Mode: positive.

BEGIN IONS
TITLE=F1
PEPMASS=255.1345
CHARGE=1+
84.081 999 C5H10N+
255.135 625 C12H19N2O4+ (precursor)
130.087 496 C6H12NO2+
126.055 270 C6H8NO2+
70.065 98 C4H8N+
108.045 92 C6H6NO+
237.123 92 C12H17N2O3+ loss of H2O
123.056 85 C6H7N2O+
67.054 62 C5H7+
85.084 53
END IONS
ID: Ion C12H19N2O4+, likely [M+H]+ of C12H18N2O4; structure open. Observed at 1338 s. Energy setting: 53.
Ranked candidates: NC(CCCC[n+]1cc(O)cc(CO)c1)C(=O)O as [M]+, p=12% | Pyridosine, Cc1cc(=O)c(O)cn1CCCCC(N)C(=O)O as [M+H]+, p=10% | Cc1c(O)c(=O)ccn1CCCCC(N)C(=O)O as [M+H]+, p=4% | something else, p=74%

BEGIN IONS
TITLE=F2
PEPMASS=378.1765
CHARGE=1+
378.176 999 C16H28NO9+ (precursor)
70.065 79 C4H8N+
124.076 67 C7H10NO+
262.129 58 C11H20NO6+
96.081 38 C6H10N+
142.086 38 C7H12NO2+
84.081 24 C5H10N+
198.113 15 C10H16NO3+
96.045 14 C5H6NO+
80.050 13 C5H6N+
END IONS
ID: Ion formula probably C16H28NO9+. Observed at 1339 s. Energy setting: 53.

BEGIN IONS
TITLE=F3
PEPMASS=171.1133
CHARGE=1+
171.113 999 C8H15N2O2+ (precursor)
125.108 246 C7H13N2+ loss of CH2O2
130.933 161
148.944 160
72.045 78 C3H6NO+ loss of C5H9NO
84.081 71 C5H10N+ loss of C3H5NO2
89.071 59 C3H9N2O+ loss of C5H6O
154.087 55 C8H12NO2+ loss of NH3
126.092 53 C7H12NO+ loss of CH3NO
70.065 52 C4H8N+
END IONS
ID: Ion formula C8H15N2O2+; adduct and structure open. Observed at 1341 s. Energy setting: 53.

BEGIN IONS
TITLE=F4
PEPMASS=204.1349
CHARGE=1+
70.065 999 C4H8N+
112.087 312 C5H10N3+ loss of C3H8O3
128.954 63
204.136 48 C8H18N3O3+ (precursor)
84.081 46 C5H10N+
71.069 41
END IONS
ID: Ion formula probably C8H18N3O3+. Observed at 1338 s. Energy setting: 53.

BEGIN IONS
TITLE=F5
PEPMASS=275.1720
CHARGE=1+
275.172 999 C11H23N4O4+ (precursor)
72.081 828 C4H10N+
70.065 670 C4H8N+
256.130 535
130.098 410 C5H12N3O+
204.099 362 C7H14N3O4+ loss of C4H9N
258.147 331
84.081 151 C5H10N+
132.113 113 C5H14N3O+
60.056 106
END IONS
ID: Ion C11H23N4O4+, likely [M+H]+ of C11H22N4O4; structure open. Observed at 1338 s. Energy setting: 53.

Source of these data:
Source given for the study: Mus musculus
MS platform: Thermo Q Exactive Orbitrap
Study design: Germ-free NOD mice were colonized with stool microbiota from human trial participants who did or did not respond to short-chain fatty acid biotherapy. Stool metabolomes of the pups were compared between mice receiving responder and non-responder microbiota.
Sample metadata: chromatography: HILIC; Merck SeQuant ZIC-pHILIC (150 x 2.1mm,5um); material: Feces
Title: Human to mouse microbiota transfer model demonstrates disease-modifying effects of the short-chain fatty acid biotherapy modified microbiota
